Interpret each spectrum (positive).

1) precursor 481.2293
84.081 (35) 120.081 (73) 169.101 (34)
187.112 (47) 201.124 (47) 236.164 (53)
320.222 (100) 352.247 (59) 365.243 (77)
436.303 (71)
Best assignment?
Ion C22H33N4O8+, likely [M+H]+ of C22H32N4O8; structure open. Confidence 0.99. RT = 446 s CE 32.

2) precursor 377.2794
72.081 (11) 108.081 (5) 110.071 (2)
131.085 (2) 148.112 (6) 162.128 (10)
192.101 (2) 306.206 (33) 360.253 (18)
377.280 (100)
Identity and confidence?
Composition C22H37N2O3+; not identified further. Confidence 0.91. RT = 448 s CE 32.

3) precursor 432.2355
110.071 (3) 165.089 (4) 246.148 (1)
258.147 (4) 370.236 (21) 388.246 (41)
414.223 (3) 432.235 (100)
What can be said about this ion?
Fragments: 388.246 C21H35NNaO4+, 370.236 C21H33NNaO3+. Ion C22H35NNaO6+, likely [M+Na]+ of C22H35NO6; structure open. Confidence 0.97. RT = 451 s CE 32.

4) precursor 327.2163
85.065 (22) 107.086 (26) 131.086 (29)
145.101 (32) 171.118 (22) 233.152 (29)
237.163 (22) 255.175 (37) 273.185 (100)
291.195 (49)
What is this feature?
Fragment formulas: 291.195 C18H27O3+, 273.185 C18H25O2+, 255.175 C18H23O+. Ion C18H31O5+, likely [M+H]+ of C18H30O5; structure open. Confidence 0.92. RT = 453 s CE 32.

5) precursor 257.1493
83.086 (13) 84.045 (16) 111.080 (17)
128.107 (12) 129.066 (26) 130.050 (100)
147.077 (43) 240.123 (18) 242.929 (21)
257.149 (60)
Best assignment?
Assigned ions: 240.123 C12H18NO4+, 147.077 C5H11N2O3+, 130.050 C5H8NO3+, 129.066 C5H9N2O2+. Best ion formula, uncertain: C12H21N2O4+. Likely class: Carboxylic acids and derivatives. Confidence 0.61. RT = 454 s CE 32.

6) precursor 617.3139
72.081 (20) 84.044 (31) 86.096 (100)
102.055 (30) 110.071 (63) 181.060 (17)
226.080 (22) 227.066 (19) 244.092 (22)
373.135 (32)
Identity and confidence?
Ion C26H45N6O11+, likely [M+H]+ of C26H44N6O11; structure open. Confidence 0.98. RT = 455 s CE 32.

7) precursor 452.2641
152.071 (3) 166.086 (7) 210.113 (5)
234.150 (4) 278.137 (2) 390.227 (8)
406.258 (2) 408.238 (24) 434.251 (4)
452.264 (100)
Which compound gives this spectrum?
Fragments: 408.238 C22H34NO6+, 390.227 C22H32NO5+, 210.113 C11H16NO3+, 166.086 C9H12NO2+. Best ion formula, uncertain: C24H38NO7+. Confidence 0.81. RT = 457 s CE 32.

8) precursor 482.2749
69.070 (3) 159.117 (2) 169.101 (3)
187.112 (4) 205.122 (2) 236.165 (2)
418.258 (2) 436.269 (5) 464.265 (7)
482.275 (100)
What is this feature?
Main product ions: 464.265 C25H38NO7+, 436.269 C24H38NO6+, 187.112 C13H15O+. Composition C25H40NO8+; not identified further. Confidence 0.96. RT = 460 s CE 32.

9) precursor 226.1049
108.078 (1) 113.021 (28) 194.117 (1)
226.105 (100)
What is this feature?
Main product ions: 113.021 C3H6NaO3+, 108.078 C5H11NNa+. Ion C9H17NNaO4+, likely [M+Na]+ of C9H17NO4; structure open. Confidence 0.99. RT = 462 s CE 32.
Structure candidates for C9H17NO4 [M+Na]+, most likely first: 0.15 N-Lactoyl-leucine (N-Lac-Leu), CC(C)CC(NC(=O)C(C)O)C(=O)O; 0.85 none of these

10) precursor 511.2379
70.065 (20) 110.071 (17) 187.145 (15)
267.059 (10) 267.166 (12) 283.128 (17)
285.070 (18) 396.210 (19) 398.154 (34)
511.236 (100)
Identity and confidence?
Assigned ions: 398.154 C15H25N3NaO8+, 396.210 C17H31N3NaO6+, 70.065 C4H8N+. Ion C21H36N4NaO9+, likely [M+Na]+ of C21H36N4O9; structure open. Likely class: Polypeptides. Confidence 0.96. RT = 463 s CE 32.

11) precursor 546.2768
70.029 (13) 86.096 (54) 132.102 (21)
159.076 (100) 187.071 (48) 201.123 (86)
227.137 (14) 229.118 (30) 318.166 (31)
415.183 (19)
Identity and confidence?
Fragments: 201.123 C9H17N2O3+, 159.076 C6H11N2O3+, 86.096 C5H12N+. Ion C23H40N5O10+, likely [M+H]+ of C23H39N5O10; structure open. Confidence 1.00. RT = 465 s CE 32.

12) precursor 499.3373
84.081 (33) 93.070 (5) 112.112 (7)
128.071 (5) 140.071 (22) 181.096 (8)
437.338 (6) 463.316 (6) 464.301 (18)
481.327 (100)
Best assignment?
Fragments: 481.327 C26H45N2O6+, 464.301 C26H42NO6+, 181.096 C9H13N2O2+, 140.071 C7H10NO2+, 112.112 C7H14N+, 84.081 C5H10N+. Best ion formula, uncertain: C26H47N2O7+. Confidence 0.59. RT = 466 s CE 32.

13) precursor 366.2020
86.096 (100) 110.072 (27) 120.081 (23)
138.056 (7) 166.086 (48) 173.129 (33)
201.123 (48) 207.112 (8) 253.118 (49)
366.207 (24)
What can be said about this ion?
Fragment formulas: 253.118 C12H17N2O4+, 201.123 C9H17N2O3+, 173.129 C8H17N2O2+, 166.086 C9H12NO2+, 110.072 C5H8N3+, 86.096 C5H12N+. Composition C18H28N3O5+; not identified further. Likely class: Polypeptides. Confidence 1.00. RT = 468 s CE 32.

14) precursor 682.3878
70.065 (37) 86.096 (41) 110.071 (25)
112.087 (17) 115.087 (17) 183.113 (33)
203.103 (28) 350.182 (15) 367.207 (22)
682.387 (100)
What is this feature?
Fragment formulas: 203.103 C8H15N2O4+, 183.113 C9H15N2O2+, 86.096 C5H12N+, 70.065 C4H8N+. Ion C30H52N9O9+, likely [M+H]+ of C30H51N9O9; structure open. Likely class: Polypeptides. Confidence 0.96. RT = 468 s CE 32.
Structure candidates for C30H51N9O9 [M+H]+, most likely first: 0.13 CCC(C)C(NC(=O)C(CCCNC(=N)N)NC(=O)C(NC(=O)C1CCC(=O)N1)C(C)C)C(=O)N1CCCC1C(=O)NC(CO)C(=O)O (in silico); 0.87 none of these

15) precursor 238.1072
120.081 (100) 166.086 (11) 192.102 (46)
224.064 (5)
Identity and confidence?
Fragments: 192.102 C11H14NO2+, 166.086 C9H12NO2+, 120.081 C8H10N+. Ion C12H16NO4+, likely [M+H]+ of C12H15NO4; structure open. Likely class: Carboxylic acids and derivatives. Confidence 1.00. RT = 478 s CE 32.
Structure candidates for C12H15NO4 [M+H]+, most likely first: 0.27 N-lactoyl-phenylalanine, CC(O)C(=O)NC(Cc1ccccc1)C(=O)O; 0.73 none of these

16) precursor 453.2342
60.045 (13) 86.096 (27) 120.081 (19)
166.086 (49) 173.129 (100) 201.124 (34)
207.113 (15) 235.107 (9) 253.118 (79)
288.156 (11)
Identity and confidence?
Ion C21H33N4O7+, likely [M+H]+ of C21H32N4O7; structure open. Likely class: Polypeptides. Confidence 1.00. RT = 479 s CE 32.
Structure candidates for C21H32N4O7 [M+H]+, most likely first: 0.15 CCC(C)C(NC(=O)C(N)CO)C(=O)NC(CO)C(=O)NC(Cc1ccccc1)C(=O)O (in silico); 0.03 CC(C)CC(NC(=O)C(N)CO)C(=O)NC(CO)C(=O)NC(Cc1ccccc1)C(=O)O (in silico); 0.82 none of these

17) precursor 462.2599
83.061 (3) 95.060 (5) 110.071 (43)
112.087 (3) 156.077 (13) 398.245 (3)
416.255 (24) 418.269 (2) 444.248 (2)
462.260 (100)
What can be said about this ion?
Main product ions: 416.255 C23H34N3O4+, 156.077 C6H10N3O2+, 112.087 C5H10N3+, 110.071 C5H8N3+, 95.060 C5H7N2+, 83.061 C4H7N2+. Ion C24H36N3O6+, likely [M+H]+ of C24H35N3O6; structure open. Likely class: Carboxylic acids and derivatives. Confidence 0.81. RT = 481 s CE 32.

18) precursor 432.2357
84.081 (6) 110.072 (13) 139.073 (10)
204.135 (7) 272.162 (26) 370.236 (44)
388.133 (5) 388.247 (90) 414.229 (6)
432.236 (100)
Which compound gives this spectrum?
Fragments: 388.247 C21H35NNaO4+, 370.236 C21H33NNaO3+, 272.162 C15H23NNaO2+, 139.073 C6H12NaO2+. Ion C22H35NNaO6+, likely [M+Na]+ of C22H35NO6; structure open. Confidence 0.94. RT = 486 s CE 32.

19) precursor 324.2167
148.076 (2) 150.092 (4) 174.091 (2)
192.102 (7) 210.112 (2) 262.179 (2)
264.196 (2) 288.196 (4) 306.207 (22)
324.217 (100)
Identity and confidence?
Fragments: 306.207 C18H28NO3+, 288.196 C18H26NO2+, 192.102 C11H14NO2+. Composition C18H30NO4+; not identified further. Confidence 0.99. RT = 487 s CE 32.

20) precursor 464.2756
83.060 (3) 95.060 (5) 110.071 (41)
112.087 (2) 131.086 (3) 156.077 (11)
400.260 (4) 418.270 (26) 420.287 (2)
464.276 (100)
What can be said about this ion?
Fragments: 418.270 C23H36N3O4+, 110.071 C5H8N3+. Ion C24H38N3O6+, likely [M+H]+ of C24H37N3O6; structure open. Likely class: Carboxylic acids and derivatives. Confidence 0.86. RT = 487 s CE 32.

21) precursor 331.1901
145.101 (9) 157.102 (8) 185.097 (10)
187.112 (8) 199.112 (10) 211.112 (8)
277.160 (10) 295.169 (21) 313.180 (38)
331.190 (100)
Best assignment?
Assigned ions: 313.180 C20H25O3+, 295.169 C20H23O2+. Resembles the [M+H-H2O]+ spectrum of prostaglandin J2 (CCCCCC(O)C=CC1=C(C=CCCCCC(=O)O)CCC1=O, m/z 317.2111); the precursor differs by +O -H2. Ion formula C20H27O4+. Suggests CH2 oxidized to a carbonyl. Treat the relationship as a lead only. RT = 488 s CE 32.

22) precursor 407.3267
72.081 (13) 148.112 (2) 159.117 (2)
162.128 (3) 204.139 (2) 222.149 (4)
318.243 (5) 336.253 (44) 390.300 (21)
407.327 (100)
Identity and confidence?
Composition C24H43N2O3+; not identified further. Confidence 0.91. RT = 492 s CE 32.

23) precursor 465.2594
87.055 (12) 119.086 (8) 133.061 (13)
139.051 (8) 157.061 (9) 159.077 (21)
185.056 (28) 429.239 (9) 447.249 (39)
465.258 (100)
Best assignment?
Main product ions: 447.249 C24H35N2O6+, 185.056 C7H9N2O4+. Best ion formula, uncertain: C24H37N2O7+. Confidence 0.77. RT = 497 s CE 32.

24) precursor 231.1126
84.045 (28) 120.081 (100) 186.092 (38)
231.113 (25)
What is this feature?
Assigned ions: 186.092 C12H12NO+, 120.081 C8H10N+, 84.045 C4H6NO+. Composition C13H15N2O2+; not identified further. Confidence 1.00. RT = 499 s CE 32.

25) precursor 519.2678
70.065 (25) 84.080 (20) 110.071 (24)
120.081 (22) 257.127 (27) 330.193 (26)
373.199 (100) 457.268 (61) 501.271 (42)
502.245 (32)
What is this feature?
Composition C25H40N2NaO8+; not identified further. This ion alone may not settle the call. Confidence 0.95. RT = 499 s CE 32.

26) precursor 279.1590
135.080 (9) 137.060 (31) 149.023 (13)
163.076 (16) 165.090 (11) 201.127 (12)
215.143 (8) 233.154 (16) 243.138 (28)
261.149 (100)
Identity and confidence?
Fragment formulas: 261.149 C16H21O3+, 243.138 C16H19O2+, 233.154 C15H21O2+, 163.076 C10H11O2+, 137.060 C8H9O2+, 135.080 C9H11O+. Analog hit: 9a-hydroxy-3,4a,5-trimethyl-5,6,7,8,8a,9-hexahydro-4H-benzo[f][1]benzofuran-2-one | CC1=C2CC3(C)C(C)CCCC3CC2(O)OC1=O | [M+H]+ | delta +27.9949 | +CO. Likely C16H22O4, observed as [M+H]+. Treat the relationship as a lead only. RT = 499 s CE 32.

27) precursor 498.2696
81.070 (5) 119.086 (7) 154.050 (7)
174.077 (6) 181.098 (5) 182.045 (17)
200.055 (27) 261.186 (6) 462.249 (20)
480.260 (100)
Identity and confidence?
Assigned ions: 480.260 C25H38NO8+, 462.249 C25H36NO7+, 200.055 C8H10NO5+. Composition C25H40NO9+; not identified further. Confidence 0.93. RT = 501 s CE 32.

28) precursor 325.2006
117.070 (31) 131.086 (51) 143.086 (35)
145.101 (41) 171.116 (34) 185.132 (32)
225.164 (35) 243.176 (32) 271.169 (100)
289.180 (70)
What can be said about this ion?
Composition C18H29O5+; not identified further. Confidence 0.99. RT = 501 s CE 32.

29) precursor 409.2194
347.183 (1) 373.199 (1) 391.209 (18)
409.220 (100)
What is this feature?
Peaks explained: 391.209 C20H32NaO6+, 347.183 C18H28NaO5+. Ion C20H34NaO7+, likely [M+Na]+ of C20H34O7; structure open. Confidence 0.96. RT = 502 s CE 32.
Structure candidates for C20H34O7 [M+Na]+, most likely first: 0.12 Rhodojaponin VI, CC1(O)CC23CC(O)C4(O)C(C(O)C(O)C4(C)C)C(C)(O)C2CCC1C3O; 0.11 CC(O)CCCC(O)C=CC1C(O)CC(O)C1CC(=O)CCCCC(=O)O; 0.05 Kalmitoxin I, CC1(O)CC23C(O)C1CCC2C(C)(O)C1CC(O)C(C)(C)C1(O)C(O)C3O; 0.72 none of these

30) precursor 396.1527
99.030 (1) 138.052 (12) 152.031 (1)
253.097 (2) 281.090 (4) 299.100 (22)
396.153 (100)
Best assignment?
Assigned ions: 299.100 C14H16N2NaO4+, 281.090 C14H14N2NaO3+, 253.097 C15H13N2O2+, 138.052 C5H9NNaO2+. Ion C19H23N3NaO5+, likely [M+Na]+ of C19H23N3O5; structure open. Confidence 0.98. RT = 502 s CE 32.
Structure candidates for C19H23N3O5 [M+Na]+, most likely first: 0.48 O=C1CCC(C(=O)NC(Cc2ccccc2)C(=O)N2CCCC2C(=O)O)N1; 0.05 CC(C)CC(C(=O)N1CCCC1C(=O)O)n1c(O)nc2ccccc2c1=O; 0.47 none of these

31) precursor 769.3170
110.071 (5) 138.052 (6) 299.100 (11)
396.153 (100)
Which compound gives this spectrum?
Ion C38H46N6NaO10+, likely [2M+Na]+ of C19H23N3O5; structure open. This ion alone may not settle the call. Confidence 0.91. RT = 503 s CE 32.

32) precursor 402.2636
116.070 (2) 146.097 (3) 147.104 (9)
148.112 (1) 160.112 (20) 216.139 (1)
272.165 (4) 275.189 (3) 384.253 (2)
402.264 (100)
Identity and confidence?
Best ion formula, uncertain: C24H36NO4+. This ion alone may not settle the call. Confidence 0.86. RT = 503 s CE 32.

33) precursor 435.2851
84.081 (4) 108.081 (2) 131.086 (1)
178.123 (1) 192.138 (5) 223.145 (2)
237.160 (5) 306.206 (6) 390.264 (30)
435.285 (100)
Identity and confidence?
Fragment formulas: 390.264 C23H36NO4+, 306.206 C18H28NO3+, 237.160 C13H21N2O2+. Best ion formula, uncertain: C24H39N2O5+. Confidence 0.51. RT = 504 s CE 32.

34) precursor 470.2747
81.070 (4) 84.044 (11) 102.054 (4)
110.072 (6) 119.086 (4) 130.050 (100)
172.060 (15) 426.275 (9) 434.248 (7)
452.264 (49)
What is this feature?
Peaks explained: 452.264 C24H38NO7+, 172.060 C7H10NO4+, 130.050 C5H8NO3+, 102.054 C4H8NO2+, 84.044 C4H6NO+. Best ion formula, uncertain: C24H40NO8+. Confidence 0.81. RT = 504 s CE 32.

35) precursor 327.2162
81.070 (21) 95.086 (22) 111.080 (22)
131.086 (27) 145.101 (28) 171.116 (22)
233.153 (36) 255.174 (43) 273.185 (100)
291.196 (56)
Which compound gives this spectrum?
Fragment formulas: 291.196 C18H27O3+, 273.185 C18H25O2+. Composition C18H31O5+; not identified further. Confidence 1.00. RT = 506 s CE 32.

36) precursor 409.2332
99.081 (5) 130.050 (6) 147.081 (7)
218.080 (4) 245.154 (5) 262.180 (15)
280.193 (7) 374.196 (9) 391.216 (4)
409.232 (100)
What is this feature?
Main product ions: 374.196 C21H28NO5+, 262.180 C16H24NO2+. Composition C21H33N2O6+; not identified further. Confidence 0.98. RT = 511 s CE 32.

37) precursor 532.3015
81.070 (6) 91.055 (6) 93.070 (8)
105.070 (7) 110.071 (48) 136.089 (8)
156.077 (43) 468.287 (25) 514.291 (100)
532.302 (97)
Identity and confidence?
Main product ions: 514.291 C28H40N3O6+, 156.077 C6H10N3O2+, 110.071 C5H8N3+. Ion C28H42N3O7+, likely [M+H]+ of C28H41N3O7; structure open. Confidence 0.93. RT = 511 s CE 32.
Structure candidates for C28H41N3O7 [M+H]+, most likely first: 0.13 CCC=CCC(O)C=CC1OC(C(O)CC=CCC=CCCC(=O)NC(Cc2cnc[nH]2)C(=O)O)CC1O (in silico); 0.87 none of these

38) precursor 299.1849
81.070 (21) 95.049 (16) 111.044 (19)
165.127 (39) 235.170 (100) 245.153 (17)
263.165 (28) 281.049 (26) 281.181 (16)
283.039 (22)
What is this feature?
Fragment formulas: 235.170 C15H23O2+, 165.127 C11H17O+. Composition C16H27O5+; not identified further. Confidence 0.99. RT = 512 s CE 32.

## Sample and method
Sample origin: Homo sapiens
MS platform: Thermo Q Exactive HF-X Orbitrap
Sample metadata: material: seminal plasma; birth outcome: Live birth; clinical group: normal semen quality; seminal quality: NSQ; chromatography: Reversed phase; Acquity UPLC HSS T3 C18 (100 x 2.1mm, 1.8um)
Title: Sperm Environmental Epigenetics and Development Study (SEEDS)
